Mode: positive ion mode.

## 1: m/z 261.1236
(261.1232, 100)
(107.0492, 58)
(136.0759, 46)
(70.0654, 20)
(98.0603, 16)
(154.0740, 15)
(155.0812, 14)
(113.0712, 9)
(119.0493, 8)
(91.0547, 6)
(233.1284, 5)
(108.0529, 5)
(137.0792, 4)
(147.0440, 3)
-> C14H16N2O3, seen as [M+H]+. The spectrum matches cyclo(tyrosyl-prolyl), c1cc(O)ccc1CC1N=C(O)C2CCCN2C1=O (MSI level 2). Class: Organic acids and derivatives / Carboxylic acids and derivatives. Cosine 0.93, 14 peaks. Observed at 1.8 min.
Assigned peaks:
70.0654 = C4H8N+ pyrrolinium (proline/pyrrolidine immonium)
91.0547 = C7H7+ benzyl/tropylium
98.0603 = C5H8NO+
107.0492 = C7H7O+ hydroxybenzyl
113.0712 = C5H9N2O+
119.0493 = C8H7O+
136.0759 = C8H10NO+ tyrosine immonium
147.0440 = C9H7O2+
154.0740 = C7H10N2O2+•
155.0812 = C7H11N2O2+ (piece *C1N=C(O)C2CCCN2C1=O)
233.1284 = C13H17N2O2+ (loss of CO)
261.1232 = precursor

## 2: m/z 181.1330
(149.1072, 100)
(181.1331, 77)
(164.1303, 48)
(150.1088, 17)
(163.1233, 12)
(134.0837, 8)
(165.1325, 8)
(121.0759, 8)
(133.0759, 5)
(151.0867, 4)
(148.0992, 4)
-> Ion C10H17N2O+, likely [M+H]+ of C10H16N2O; structure open. Observed at 5.4 min.
Ranked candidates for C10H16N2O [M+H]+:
0.28 1-oxido-2,5-di(propan-2-yl)pyrazin-1-ium, CC(C)c1c[n+]([O-])c(C(C)C)cn1
0.72 other
Assigned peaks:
121.0759 = C7H9N2+ (loss of C3H8O)
133.0759 = C8H9N2+ (loss of C2H8O)
149.1072 = C9H13N2+ (loss of CH4O)
151.0867 = C8H11N2O+ (loss of C2H6)
163.1233 = C10H15N2+ (loss of H2O)
164.1303 = C10H16N2+•
181.1331 = precursor

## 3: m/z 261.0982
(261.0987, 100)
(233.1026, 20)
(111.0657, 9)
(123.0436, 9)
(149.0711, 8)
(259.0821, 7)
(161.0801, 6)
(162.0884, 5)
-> Ion C12H13N4O3+, likely [M+H]+ of C12H12N4O3; structure open. Observed at 3.0 min.
Ranked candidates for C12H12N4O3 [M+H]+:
0.16 Nc1ncc(Cc2cc(O)c(C=O)c(O)c2)c(N)n1 (in silico)
0.84 other
Assigned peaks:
111.0657 = C4H7N4+
123.0436 = C7H7O2+
149.0711 = C8H9N2O+
233.1026 = C11H13N4O2+ (loss of CO)
261.0987 = precursor

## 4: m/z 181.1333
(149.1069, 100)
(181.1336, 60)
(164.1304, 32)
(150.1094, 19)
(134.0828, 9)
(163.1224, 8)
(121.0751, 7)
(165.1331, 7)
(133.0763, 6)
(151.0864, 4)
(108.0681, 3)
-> Ion C10H17N2O+, likely [M+H]+ of C10H16N2O; structure open. Observed at 6.2 min.
Ranked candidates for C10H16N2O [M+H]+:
0.28 1-oxido-2,5-di(propan-2-yl)pyrazin-1-ium, CC(C)c1c[n+]([O-])c(C(C)C)cn1
0.72 other
Assigned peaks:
121.0751 = C7H9N2+ (loss of C3H8O)
133.0763 = C8H9N2+ (loss of C2H8O)
149.1069 = C9H13N2+ (loss of CH4O)
151.0864 = C8H11N2O+ (loss of C2H6)
163.1224 = C10H15N2+ (loss of H2O)
164.1304 = C10H16N2+•
181.1336 = precursor

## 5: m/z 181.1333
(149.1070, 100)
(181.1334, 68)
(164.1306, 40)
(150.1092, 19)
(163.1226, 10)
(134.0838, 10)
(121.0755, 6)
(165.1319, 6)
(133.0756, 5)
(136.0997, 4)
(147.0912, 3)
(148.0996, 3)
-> Ion C10H17N2O+, likely [M+H]+ of C10H16N2O; structure open. Observed at 5.9 min.
Ranked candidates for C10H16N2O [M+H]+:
0.28 1-oxido-2,5-di(propan-2-yl)pyrazin-1-ium, CC(C)c1c[n+]([O-])c(C(C)C)cn1
0.72 other
Assigned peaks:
121.0755 = C7H9N2+ (loss of C3H8O)
133.0756 = C8H9N2+ (loss of C2H8O)
134.0838 = C8H10N2+•
149.1070 = C9H13N2+ (loss of CH4O)
163.1226 = C10H15N2+ (loss of H2O)
164.1306 = C10H16N2+•
181.1334 = precursor

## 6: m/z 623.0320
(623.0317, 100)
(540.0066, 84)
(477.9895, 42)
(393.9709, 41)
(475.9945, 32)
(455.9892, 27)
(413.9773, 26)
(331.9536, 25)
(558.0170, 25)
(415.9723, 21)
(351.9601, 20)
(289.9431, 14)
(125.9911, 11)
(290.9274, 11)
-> Unknown. Observed at 1.8 min.

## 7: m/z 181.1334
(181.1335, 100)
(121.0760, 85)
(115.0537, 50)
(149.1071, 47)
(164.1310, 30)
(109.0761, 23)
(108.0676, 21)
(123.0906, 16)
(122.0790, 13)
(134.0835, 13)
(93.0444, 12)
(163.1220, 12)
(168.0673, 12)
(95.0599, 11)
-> The ion is C10H17N2O+. Observed at 4.3 min.
Assigned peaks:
93.0444 = C5H5N2+ (loss of C5H12O)
95.0599 = C5H7N2+ (loss of C5H10O)
108.0676 = C6H8N2+•
109.0761 = C6H9N2+ (loss of C4H8O)
121.0760 = C7H9N2+ (loss of C3H8O)
123.0906 = C7H11N2+ (loss of C3H6O)
134.0835 = C8H10N2+•
149.1071 = C9H13N2+ (loss of CH4O)
163.1220 = C10H15N2+ (loss of H2O)
164.1310 = C10H16N2+•
181.1335 = precursor

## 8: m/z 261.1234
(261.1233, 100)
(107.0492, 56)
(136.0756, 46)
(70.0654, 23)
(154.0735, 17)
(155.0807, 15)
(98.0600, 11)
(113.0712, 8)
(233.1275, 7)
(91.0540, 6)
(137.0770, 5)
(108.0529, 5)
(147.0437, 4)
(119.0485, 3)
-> Level 2: cyclo(tyrosyl-prolyl) | C14H16N2O3 | [M+H]+ | O=C1C(Cc2ccc(O)cc2)N=C(O)C2CCCN12. Belongs to Organic acids and derivatives > Carboxylic acids and derivatives. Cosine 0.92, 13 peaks. Observed at 1.8 min.
Assigned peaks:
70.0654 = C4H8N+ pyrrolinium (proline/pyrrolidine immonium)
91.0540 = C7H7+ benzyl/tropylium
98.0600 = C5H8NO+
107.0492 = C7H7O+ hydroxybenzyl
113.0712 = C5H9N2O+
119.0485 = C8H7O+
136.0756 = C8H10NO+ tyrosine immonium
147.0437 = C9H7O2+
154.0735 = C7H10N2O2+•
155.0807 = C7H11N2O2+ (piece *C1N=C(O)C2CCCN2C1=O)
233.1275 = C13H17N2O2+ (loss of CO)
261.1233 = precursor

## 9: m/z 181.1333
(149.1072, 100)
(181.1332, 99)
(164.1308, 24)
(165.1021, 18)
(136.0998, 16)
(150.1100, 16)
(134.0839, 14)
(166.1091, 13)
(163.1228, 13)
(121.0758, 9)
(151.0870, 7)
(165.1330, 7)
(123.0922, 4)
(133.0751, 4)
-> Ion C10H17N2O+, likely [M+H]+ of C10H16N2O; structure open. Observed at 6.4 min.
Ranked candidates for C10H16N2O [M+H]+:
0.28 1-oxido-2,5-di(propan-2-yl)pyrazin-1-ium, CC(C)c1c[n+]([O-])c(C(C)C)cn1
0.72 other
Assigned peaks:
121.0758 = C7H9N2+ (loss of C3H8O)
123.0922 = C7H11N2+ (loss of C3H6O)
134.0839 = C8H10N2+•
136.0998 = C8H12N2+•
149.1072 = C9H13N2+ (loss of CH4O)
151.0870 = C8H11N2O+ (loss of C2H6)
163.1228 = C10H15N2+ (loss of H2O)
164.1308 = C10H16N2+•
165.1021 = C9H13N2O+ (loss of CH4)
166.1091 = C9H14N2O+•
181.1332 = precursor

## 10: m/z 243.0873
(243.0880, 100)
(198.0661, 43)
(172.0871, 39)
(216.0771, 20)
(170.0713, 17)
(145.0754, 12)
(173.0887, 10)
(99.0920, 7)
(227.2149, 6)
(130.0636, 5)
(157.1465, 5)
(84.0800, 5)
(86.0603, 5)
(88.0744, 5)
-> Formula C12H10N4O2, ion [M+H]+. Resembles lumichrome (n1c(O)nc(O)c2nc3cc(C)c(C)cc3nc12) but not peak for peak; possibly an isomer. (Organoheterocyclic compounds / Pteridines and derivatives). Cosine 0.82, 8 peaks. Observed at 5.4 min.
Assigned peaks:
145.0754 = C9H9N2+ (loss of C3H2N2O2)
170.0713 = C10H8N3+ (loss of C2H3NO2)
172.0871 = C10H10N3+ (loss of C2HNO2)
198.0661 = C11H8N3O+ (loss of CH3NO)
216.0771 = C11H10N3O2+ (loss of HCN)
243.0880 = precursor

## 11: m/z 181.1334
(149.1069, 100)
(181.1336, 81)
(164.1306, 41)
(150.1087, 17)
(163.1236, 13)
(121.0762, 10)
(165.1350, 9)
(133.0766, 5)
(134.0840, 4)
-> Ion C10H17N2O+, likely [M+H]+ of C10H16N2O; structure open. Observed at 6.2 min.
Assigned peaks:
121.0762 = C7H9N2+ (loss of C3H8O)
133.0766 = C8H9N2+ (loss of C2H8O)
149.1069 = C9H13N2+ (loss of CH4O)
163.1236 = C10H15N2+ (loss of H2O)
164.1306 = C10H16N2+•
181.1336 = precursor

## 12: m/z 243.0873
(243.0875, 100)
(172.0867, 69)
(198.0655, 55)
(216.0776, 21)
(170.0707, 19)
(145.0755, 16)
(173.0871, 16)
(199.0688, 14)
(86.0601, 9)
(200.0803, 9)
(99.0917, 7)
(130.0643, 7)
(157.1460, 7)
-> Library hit: lumichrome; C12H10N4O2; [M+H]+; Cc1cc2nc3nc(O)nc(O)c3nc2cc1C. (Pteridines and derivatives). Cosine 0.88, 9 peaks. Observed at 5.2 min.
Assigned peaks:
130.0643 = C9H8N+
145.0755 = C9H9N2+ (loss of C3H2N2O2)
170.0707 = C10H8N3+ (loss of C2H3NO2)
172.0867 = C10H10N3+ (loss of C2HNO2)
198.0655 = C11H8N3O+ (loss of CH3NO)
200.0803 = C11H10N3O+ (loss of HNCO)
216.0776 = C11H10N3O2+ (loss of HCN)
243.0875 = precursor

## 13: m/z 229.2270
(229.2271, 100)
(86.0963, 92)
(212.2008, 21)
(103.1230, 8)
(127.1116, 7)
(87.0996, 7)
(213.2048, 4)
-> Level 2: C13H28N2O | [M+H]+ | CCCCCCCC(=O)NCCCCCN Regioisomers cannot be ruled out by MS2. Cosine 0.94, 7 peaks. Observed at 6.1 min.
Assigned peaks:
86.0963 = C5H12N+ (piece *CCCCCN)
103.1230 = C5H15N2+ (piece *NCCCCCN)
127.1116 = C8H15O+ (piece *C(=O)CCCCCCC)
212.2008 = C13H26NO+ (loss of NH3)
229.2271 = precursor

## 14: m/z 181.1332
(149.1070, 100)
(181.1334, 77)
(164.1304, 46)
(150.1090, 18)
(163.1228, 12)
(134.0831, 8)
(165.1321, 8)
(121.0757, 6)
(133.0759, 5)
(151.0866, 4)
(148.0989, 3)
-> Ion C10H17N2O+, likely [M+H]+ of C10H16N2O; structure open. Observed at 5.7 min.
Ranked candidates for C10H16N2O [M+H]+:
0.28 1-oxido-2,5-di(propan-2-yl)pyrazin-1-ium, CC(C)c1c[n+]([O-])c(C(C)C)cn1
0.72 other
Assigned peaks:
121.0757 = C7H9N2+ (loss of C3H8O)
133.0759 = C8H9N2+ (loss of C2H8O)
149.1070 = C9H13N2+ (loss of CH4O)
163.1228 = C10H15N2+ (loss of H2O)
164.1304 = C10H16N2+•
181.1334 = precursor

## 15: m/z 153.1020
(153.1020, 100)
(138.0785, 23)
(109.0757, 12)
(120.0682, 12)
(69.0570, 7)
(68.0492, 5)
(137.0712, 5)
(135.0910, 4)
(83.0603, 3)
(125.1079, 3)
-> Ion C8H13N2O+, likely [M+H]+ of C8H12N2O; structure open. Observed at 3.7 min.
Assigned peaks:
68.0492 = C4H6N+ (loss of C4H7NO)
83.0603 = C4H7N2+ (loss of C4H6O)
109.0757 = C6H9N2+ (loss of C2H4O)
120.0682 = C7H8N2+•
125.1079 = C7H13N2+ (loss of CO)
135.0910 = C8H11N2+ (loss of H2O)
137.0712 = C7H9N2O+ (loss of CH4)
138.0785 = C7H10N2O+•
153.1020 = precursor

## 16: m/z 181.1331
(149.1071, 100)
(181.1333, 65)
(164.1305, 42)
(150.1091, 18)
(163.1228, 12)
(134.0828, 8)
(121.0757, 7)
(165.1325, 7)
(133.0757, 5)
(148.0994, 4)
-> Ion C10H17N2O+, likely [M+H]+ of C10H16N2O; structure open. Observed at 5.4 min.
Ranked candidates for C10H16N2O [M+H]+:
0.27 1-oxido-2,5-di(propan-2-yl)pyrazin-1-ium, CC(C)c1c[n+]([O-])c(C(C)C)cn1
0.73 other
Assigned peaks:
121.0757 = C7H9N2+ (loss of C3H8O)
133.0757 = C8H9N2+ (loss of C2H8O)
149.1071 = C9H13N2+ (loss of CH4O)
163.1228 = C10H15N2+ (loss of H2O)
164.1305 = C10H16N2+•
181.1333 = precursor

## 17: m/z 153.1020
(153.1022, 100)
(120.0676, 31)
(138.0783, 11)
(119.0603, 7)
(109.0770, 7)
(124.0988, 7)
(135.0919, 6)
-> Ion C8H13N2O+, likely [M+H]+ of C8H12N2O; structure open. Observed at 3.2 min.
Assigned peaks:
109.0770 = C6H9N2+ (loss of C2H4O)
119.0603 = C7H7N2+ (loss of CH6O)
120.0676 = C7H8N2+•
135.0919 = C8H11N2+ (loss of H2O)
138.0783 = C7H10N2O+•
153.1022 = precursor

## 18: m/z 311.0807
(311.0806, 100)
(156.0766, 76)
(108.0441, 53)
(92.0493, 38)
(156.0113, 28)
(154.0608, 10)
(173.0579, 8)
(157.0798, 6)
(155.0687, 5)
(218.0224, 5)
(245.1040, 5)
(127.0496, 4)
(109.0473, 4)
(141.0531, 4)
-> Putatively Sulfadimethoxine (C12H14N4O4S, [M+H]+): COc1cc(NS(=O)(=O)c2ccc(N)cc2)nc(OC)n1 The isomer Sulfadoxine (COc1ncnc(NS(=O)(=O)c2ccc(N)cc2)c1OC) fits about as well. Compound class: Benzenoids > Benzene and substituted derivatives. Observed at 6.1 min.
Assigned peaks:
92.0493 = C6H6N+
108.0441 = C6H6NO+
127.0496 = C5H7N2O2+
154.0608 = C6H8N3O2+
156.0113 = C6H6NO2S+
156.0766 = C6H10N3O2+
173.0579 = C9H7N3O+•
218.0224 = C6H8N3O4S+ (loss of C6H7N)
245.1040 = C12H13N4O2+ (loss of H2O2S)
311.0806 = precursor

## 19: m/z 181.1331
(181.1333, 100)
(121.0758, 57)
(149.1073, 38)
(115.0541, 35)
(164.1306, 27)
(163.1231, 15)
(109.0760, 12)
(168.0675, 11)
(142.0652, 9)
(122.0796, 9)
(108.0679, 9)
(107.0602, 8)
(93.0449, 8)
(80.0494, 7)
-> The ion is C10H17N2O+. Observed at 4.3 min.
Assigned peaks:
80.0494 = C5H6N+
93.0449 = C5H5N2+ (loss of C5H12O)
107.0602 = C6H7N2+ (loss of C4H10O)
108.0679 = C6H8N2+•
109.0760 = C6H9N2+ (loss of C4H8O)
121.0758 = C7H9N2+ (loss of C3H8O)
149.1073 = C9H13N2+ (loss of CH4O)
163.1231 = C10H15N2+ (loss of H2O)
164.1306 = C10H16N2+•
181.1333 = precursor

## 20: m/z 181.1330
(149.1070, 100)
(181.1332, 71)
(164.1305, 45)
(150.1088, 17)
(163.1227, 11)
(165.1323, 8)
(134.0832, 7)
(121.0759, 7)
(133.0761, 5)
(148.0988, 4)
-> Ion C10H17N2O+, likely [M+H]+ of C10H16N2O; structure open. Observed at 5.4 min.
Ranked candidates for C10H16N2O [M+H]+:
0.27 1-oxido-2,5-di(propan-2-yl)pyrazin-1-ium, CC(C)c1c[n+]([O-])c(C(C)C)cn1
0.73 other
Assigned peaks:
121.0759 = C7H9N2+ (loss of C3H8O)
133.0761 = C8H9N2+ (loss of C2H8O)
149.1070 = C9H13N2+ (loss of CH4O)
163.1227 = C10H15N2+ (loss of H2O)
164.1305 = C10H16N2+•
181.1332 = precursor

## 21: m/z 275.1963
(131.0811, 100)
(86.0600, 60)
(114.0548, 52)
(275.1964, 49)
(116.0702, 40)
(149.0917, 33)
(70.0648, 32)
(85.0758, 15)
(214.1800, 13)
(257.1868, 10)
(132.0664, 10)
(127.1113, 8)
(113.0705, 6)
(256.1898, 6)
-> Ion C13H27N2O4+, likely [M+H]+ of C13H26N2O4; structure open. Class: Carboxylic acids and derivatives. Observed at 5.8 min.
Ranked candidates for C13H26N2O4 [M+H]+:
0.13 CCCCCCCC(=O)N(O)CCCC(N)C(=O)O (in silico)
0.87 other
Assigned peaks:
70.0648 = C4H8N+
85.0758 = C4H9N2+
86.0600 = C4H8NO+
113.0705 = C5H9N2O+
114.0548 = C5H8NO2+
116.0702 = C5H10NO2+
127.1113 = C8H15O+
131.0811 = C5H11N2O2+
132.0664 = C5H10NO3+
149.0917 = C5H13N2O3+
214.1800 = C12H24NO2+ (loss of CH3NO2)
257.1868 = C13H25N2O3+ (loss of H2O)
275.1964 = precursor

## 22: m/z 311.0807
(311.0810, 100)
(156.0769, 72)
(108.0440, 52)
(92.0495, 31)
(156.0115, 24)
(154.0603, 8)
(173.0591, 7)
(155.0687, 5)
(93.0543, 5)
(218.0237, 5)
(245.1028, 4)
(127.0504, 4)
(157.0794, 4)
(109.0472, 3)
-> Level 2: Sulfadimethoxine | C12H14N4O4S | [M+H]+ | COc1cc(NS(=O)(=O)c2ccc(N)cc2)nc(OC)n1 The isomer Sulfadoxine (COc1ncnc(NS(=O)(=O)c2ccc(N)cc2)c1OC) fits about as well. Class: Benzenoids > Benzene and substituted derivatives. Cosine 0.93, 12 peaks. Observed at 6.1 min.
Assigned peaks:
92.0495 = C6H6N+
108.0440 = C6H6NO+
127.0504 = C5H7N2O2+
154.0603 = C6H8N3O2+
156.0115 = C6H6NO2S+
156.0769 = C6H10N3O2+
218.0237 = C6H8N3O4S+ (loss of C6H7N)
245.1028 = C12H13N4O2+ (loss of H2O2S)
311.0810 = precursor

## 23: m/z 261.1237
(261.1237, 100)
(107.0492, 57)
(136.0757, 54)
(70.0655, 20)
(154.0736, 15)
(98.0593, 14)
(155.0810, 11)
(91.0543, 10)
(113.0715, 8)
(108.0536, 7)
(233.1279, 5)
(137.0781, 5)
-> Level 2: cyclo(tyrosyl-prolyl) | C14H16N2O3 | [M+H]+ | O=C1C(Cc2ccc(O)cc2)N=C(O)C2CCCN12. Belongs to Organic acids and derivatives > Carboxylic acids and derivatives. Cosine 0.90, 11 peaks. Observed at 2.1 min.
Assigned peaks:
70.0655 = C4H8N+ pyrrolinium (proline/pyrrolidine immonium)
91.0543 = C7H7+ benzyl/tropylium
98.0593 = C5H8NO+
107.0492 = C7H7O+ hydroxybenzyl
113.0715 = C5H9N2O+
136.0757 = C8H10NO+ tyrosine immonium
154.0736 = C7H10N2O2+•
155.0810 = C7H11N2O2+ (piece *C1N=C(O)C2CCCN2C1=O)
233.1279 = C13H17N2O2+ (loss of CO)
261.1237 = precursor

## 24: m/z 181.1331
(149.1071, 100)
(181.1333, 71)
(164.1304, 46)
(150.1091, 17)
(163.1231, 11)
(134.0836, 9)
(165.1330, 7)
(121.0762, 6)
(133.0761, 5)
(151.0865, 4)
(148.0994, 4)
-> Ion C10H17N2O+, likely [M+H]+ of C10H16N2O; structure open. Observed at 5.7 min.
Ranked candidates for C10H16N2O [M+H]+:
0.28 1-oxido-2,5-di(propan-2-yl)pyrazin-1-ium, CC(C)c1c[n+]([O-])c(C(C)C)cn1
0.72 other
Assigned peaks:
121.0762 = C7H9N2+ (loss of C3H8O)
133.0761 = C8H9N2+ (loss of C2H8O)
149.1071 = C9H13N2+ (loss of CH4O)
151.0865 = C8H11N2O+ (loss of C2H6)
163.1231 = C10H15N2+ (loss of H2O)
164.1304 = C10H16N2+•
181.1333 = precursor

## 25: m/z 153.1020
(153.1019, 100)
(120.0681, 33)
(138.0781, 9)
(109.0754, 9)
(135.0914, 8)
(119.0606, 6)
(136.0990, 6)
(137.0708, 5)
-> Ion C8H13N2O+, likely [M+H]+ of C8H12N2O; structure open. Observed at 3.2 min.
Assigned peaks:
109.0754 = C6H9N2+ (loss of C2H4O)
119.0606 = C7H7N2+ (loss of CH6O)
120.0681 = C7H8N2+•
135.0914 = C8H11N2+ (loss of H2O)
136.0990 = C8H12N2+•
137.0708 = C7H9N2O+ (loss of CH4)
138.0781 = C7H10N2O+•
153.1019 = precursor

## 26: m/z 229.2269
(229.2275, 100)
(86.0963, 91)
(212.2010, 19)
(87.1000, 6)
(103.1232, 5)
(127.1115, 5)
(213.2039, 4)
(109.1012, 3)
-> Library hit: CCCCCCCC(=O)NCCCCCN; C13H28N2O; [M+H]+. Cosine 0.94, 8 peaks. Observed at 6.0 min.
Assigned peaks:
86.0963 = C5H12N+ (piece *CCCCCN)
103.1232 = C5H15N2+ (piece *NCCCCCN)
109.1012 = C8H13+
127.1115 = C8H15O+ (piece *C(=O)CCCCCCC)
212.2010 = C13H26NO+ (loss of NH3)
229.2275 = precursor

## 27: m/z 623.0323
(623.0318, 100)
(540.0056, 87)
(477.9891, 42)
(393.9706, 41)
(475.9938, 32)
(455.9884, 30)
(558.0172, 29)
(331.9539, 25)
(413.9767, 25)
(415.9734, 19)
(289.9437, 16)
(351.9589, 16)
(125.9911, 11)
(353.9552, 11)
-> Not annotated. Observed at 5.3 min.

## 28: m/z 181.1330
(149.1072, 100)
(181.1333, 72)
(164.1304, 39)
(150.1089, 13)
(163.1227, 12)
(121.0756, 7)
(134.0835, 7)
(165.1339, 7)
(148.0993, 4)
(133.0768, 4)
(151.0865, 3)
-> Ion C10H17N2O+, likely [M+H]+ of C10H16N2O; structure open. Observed at 5.9 min.
Ranked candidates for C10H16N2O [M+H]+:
0.28 1-oxido-2,5-di(propan-2-yl)pyrazin-1-ium, CC(C)c1c[n+]([O-])c(C(C)C)cn1
0.72 other
Assigned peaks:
121.0756 = C7H9N2+ (loss of C3H8O)
149.1072 = C9H13N2+ (loss of CH4O)
163.1227 = C10H15N2+ (loss of H2O)
164.1304 = C10H16N2+•
181.1333 = precursor

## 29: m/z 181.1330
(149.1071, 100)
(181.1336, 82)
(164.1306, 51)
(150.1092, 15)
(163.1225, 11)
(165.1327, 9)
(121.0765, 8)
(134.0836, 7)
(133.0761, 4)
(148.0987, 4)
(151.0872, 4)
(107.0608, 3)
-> Ion C10H17N2O+, likely [M+H]+ of C10H16N2O; structure open. Observed at 5.9 min.
Ranked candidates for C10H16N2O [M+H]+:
0.28 1-oxido-2,5-di(propan-2-yl)pyrazin-1-ium, CC(C)c1c[n+]([O-])c(C(C)C)cn1
0.72 other
Assigned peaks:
121.0765 = C7H9N2+ (loss of C3H8O)
133.0761 = C8H9N2+ (loss of C2H8O)
149.1071 = C9H13N2+ (loss of CH4O)
163.1225 = C10H15N2+ (loss of H2O)
164.1306 = C10H16N2+•
181.1336 = precursor

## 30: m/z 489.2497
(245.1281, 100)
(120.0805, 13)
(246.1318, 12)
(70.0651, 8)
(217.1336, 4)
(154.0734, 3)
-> The ion is C28H33N4O4+. Class: Carboxylic acids and derivatives. Observed at 4.7 min.
Assigned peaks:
70.0651 = C4H8N+
120.0805 = C8H10N+
245.1281 = C14H17N2O2+

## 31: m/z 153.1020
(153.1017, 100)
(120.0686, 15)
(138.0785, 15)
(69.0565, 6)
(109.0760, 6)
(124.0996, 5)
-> Ion C8H13N2O+, likely [M+H]+ of C8H12N2O; structure open. Observed at 3.7 min.
Ranked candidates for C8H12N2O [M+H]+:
0.11 2-isopropyl-3-methoxypyrazine, COc1nccnc1C(C)C
0.08 2-isopropyl-6-methoxypyrazine, COc1cncc(C(C)C)n1
0.05 CNc1ccc(O)c(C)c1N (in silico)
0.76 other
Assigned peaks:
109.0760 = C6H9N2+ (loss of C2H4O)
120.0686 = C7H8N2+•
138.0785 = C7H10N2O+•
153.1017 = precursor

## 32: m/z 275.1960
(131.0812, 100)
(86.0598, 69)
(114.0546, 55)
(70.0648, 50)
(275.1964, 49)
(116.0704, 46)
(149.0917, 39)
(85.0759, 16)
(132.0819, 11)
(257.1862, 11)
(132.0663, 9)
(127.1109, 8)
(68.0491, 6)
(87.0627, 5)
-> Ion C13H27N2O4+, likely [M+H]+ of C13H26N2O4; structure open. Class: Carboxylic acids and derivatives. Observed at 5.8 min.
Ranked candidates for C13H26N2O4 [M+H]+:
0.13 CCCCCCCC(=O)N(O)CCCC(N)C(=O)O (in silico)
0.87 other
Assigned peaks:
68.0491 = C4H6N+
70.0648 = C4H8N+
85.0759 = C4H9N2+
86.0598 = C4H8NO+
114.0546 = C5H8NO2+
116.0704 = C5H10NO2+
127.1109 = C8H15O+
131.0812 = C5H11N2O2+
132.0663 = C5H10NO3+
149.0917 = C5H13N2O3+
257.1862 = C13H25N2O3+ (loss of H2O)
275.1964 = precursor

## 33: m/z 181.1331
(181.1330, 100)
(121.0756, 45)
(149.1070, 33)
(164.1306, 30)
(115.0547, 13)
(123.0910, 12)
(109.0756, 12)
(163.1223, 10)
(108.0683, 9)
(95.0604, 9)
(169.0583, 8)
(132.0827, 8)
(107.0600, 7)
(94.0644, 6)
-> The ion is C10H17N2O+. Observed at 4.1 min.
Assigned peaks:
94.0644 = C6H8N+ (loss of C4H9NO)
95.0604 = C5H7N2+ (loss of C5H10O)
107.0600 = C6H7N2+ (loss of C4H10O)
108.0683 = C6H8N2+•
109.0756 = C6H9N2+ (loss of C4H8O)
121.0756 = C7H9N2+ (loss of C3H8O)
123.0910 = C7H11N2+ (loss of C3H6O)
149.1070 = C9H13N2+ (loss of CH4O)
163.1223 = C10H15N2+ (loss of H2O)
164.1306 = C10H16N2+•
181.1330 = precursor

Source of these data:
Organism or sample type: Burkholderia cenocepacia
Instrument: impact II
Method: positive mode, impact II
Genotype: wild type
Strain: K56-2
Medium: M9 minimal medium
Extract: ethyl acetate
Project: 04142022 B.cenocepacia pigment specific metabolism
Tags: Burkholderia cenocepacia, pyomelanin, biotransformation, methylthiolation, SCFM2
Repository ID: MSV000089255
